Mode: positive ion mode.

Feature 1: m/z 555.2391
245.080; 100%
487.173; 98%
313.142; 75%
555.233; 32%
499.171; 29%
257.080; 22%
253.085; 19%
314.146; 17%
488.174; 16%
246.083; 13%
C34H35O7+; most likely C34H34O7 as [M+H]+. No structure assigned. RT 9.6 min.

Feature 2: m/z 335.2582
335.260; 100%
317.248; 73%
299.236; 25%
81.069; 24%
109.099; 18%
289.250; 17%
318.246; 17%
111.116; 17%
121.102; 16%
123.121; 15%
Composition C21H35O3+; not identified further. RT 9.7 min.

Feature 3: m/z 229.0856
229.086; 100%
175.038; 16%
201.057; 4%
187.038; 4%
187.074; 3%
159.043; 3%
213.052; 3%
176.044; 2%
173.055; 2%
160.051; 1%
Composition C14H13O3+; not identified further. Class: Coumarins and derivatives. RT 9.9 min.
Chance of each structure: Marmesin, CC(C)(O)C1Cc2cc3ccc(=O)oc3cc2O1 as [M+H-H2O]+, p=0.09; 2,2-dimethylpyrano[2,3-b]chromen-5-one, CC1(C)C=Cc2c(oc3ccccc3c2=O)O1 as [M+H]+, p=0.05; Aegelinol, CC1(C)Oc2cc3oc(=O)ccc3cc2CC1O as [M+H-H2O]+, p=0.04; angenomalin, C=C(C)C1Cc2c(ccc3ccc(=O)oc23)O1 as [M+H]+, p=0.04; something else, p=0.78

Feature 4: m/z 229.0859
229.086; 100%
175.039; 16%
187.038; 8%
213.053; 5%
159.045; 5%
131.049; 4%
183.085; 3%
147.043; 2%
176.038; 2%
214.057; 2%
Composition C14H13O3+; not identified further. RT 9.9 min.

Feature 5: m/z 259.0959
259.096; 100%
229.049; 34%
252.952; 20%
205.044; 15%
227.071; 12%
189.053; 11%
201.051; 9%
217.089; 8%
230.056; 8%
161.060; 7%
Composition C15H15O4+; not identified further. Class: Coumarins and derivatives. RT 10.0 min.
Chance of each structure for C15H14O4 [M+H]+: Xanthoxyletin, COc1c2c(cc3oc(=O)ccc13)OC(C)(C)C=C2, p=0.10; Luvangetin, COc1c2c(cc3ccc(=O)oc13)C=CC(C)(C)O2, p=0.05; Alloxanthoxyletin, COc1cc2oc(=O)ccc2c2c1C=CC(C)(C)O2, p=0.05; something else, p=0.80

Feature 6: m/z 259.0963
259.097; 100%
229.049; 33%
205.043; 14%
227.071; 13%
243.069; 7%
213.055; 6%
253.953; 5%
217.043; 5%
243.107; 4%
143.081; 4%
Composition C15H15O4+; not identified further. Class: Coumarins and derivatives. RT 10.1 min.
Chance of each structure for C15H14O4 [M+H]+: Xanthoxyletin, COc1c2c(cc3oc(=O)ccc13)OC(C)(C)C=C2, p=0.18; 5-Methoxyseselin, COc1cc2c(c3oc(=O)ccc13)C=CC(C)(C)O2, p=0.07; something else, p=0.75

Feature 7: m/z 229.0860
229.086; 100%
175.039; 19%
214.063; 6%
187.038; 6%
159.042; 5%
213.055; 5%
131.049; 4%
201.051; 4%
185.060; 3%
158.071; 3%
Composition C14H13O3+; not identified further. RT 10.3 min.

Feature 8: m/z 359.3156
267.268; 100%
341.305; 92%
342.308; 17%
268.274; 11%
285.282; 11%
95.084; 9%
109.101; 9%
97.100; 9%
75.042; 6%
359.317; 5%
Composition C21H43O4+; not identified further. RT 10.4 min.

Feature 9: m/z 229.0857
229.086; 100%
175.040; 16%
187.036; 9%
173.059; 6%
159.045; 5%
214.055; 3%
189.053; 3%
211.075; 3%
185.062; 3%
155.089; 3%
Composition C14H13O3+; not identified further. RT 10.9 min.

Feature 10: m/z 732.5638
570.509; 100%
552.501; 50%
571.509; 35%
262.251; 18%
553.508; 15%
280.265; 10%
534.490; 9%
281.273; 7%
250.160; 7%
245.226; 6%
C40H78NO10+; most likely C40H77NO10 as [M+H]+. No structure assigned. Class: Sphingolipids. RT 11.2 min.

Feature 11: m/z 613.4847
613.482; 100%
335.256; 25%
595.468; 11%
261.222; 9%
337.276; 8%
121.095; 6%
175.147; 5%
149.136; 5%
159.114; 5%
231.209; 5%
C39H65O5+; most likely C39H64O5 as [M+H]+. No structure assigned. Class: Glycerolipids. RT 11.2 min.

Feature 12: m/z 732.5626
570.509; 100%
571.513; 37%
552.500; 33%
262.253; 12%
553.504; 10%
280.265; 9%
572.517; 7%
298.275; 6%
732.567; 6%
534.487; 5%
C40H78NO10+; most likely C40H77NO10 as [M+H]+. No structure assigned. Class: Sphingolipids. RT 11.3 min.

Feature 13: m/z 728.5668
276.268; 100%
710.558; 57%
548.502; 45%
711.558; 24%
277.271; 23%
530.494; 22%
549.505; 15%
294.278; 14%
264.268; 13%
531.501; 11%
Lipid HexCer 35:2;O3 (C41H77NO9, [M+H]+); chains and positions are not fixed. RT 11.9 min.

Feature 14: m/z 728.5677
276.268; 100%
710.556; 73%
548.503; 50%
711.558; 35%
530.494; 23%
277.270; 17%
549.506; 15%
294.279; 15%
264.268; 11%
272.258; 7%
Lipid HexCer 35:2;O3 (C41H77NO9, [M+H]+); chains and positions are not fixed. RT 12.0 min.

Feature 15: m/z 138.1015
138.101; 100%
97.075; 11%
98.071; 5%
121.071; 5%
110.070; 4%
Composition C7H12N3+; not identified further. RT 14.5 min.

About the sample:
Source: Citrus sinensis
MS platform: maXis 4G
Preparation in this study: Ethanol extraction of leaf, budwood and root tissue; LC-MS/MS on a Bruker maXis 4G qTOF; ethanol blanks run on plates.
Sample: material: Roots; strain: Ruby Red scion; disease rating: 2.5; genotype: rootstock 897 (Cleo x Flying Dragon Trifoliate); extract: ethanol; setting: orchard grove
Dataset: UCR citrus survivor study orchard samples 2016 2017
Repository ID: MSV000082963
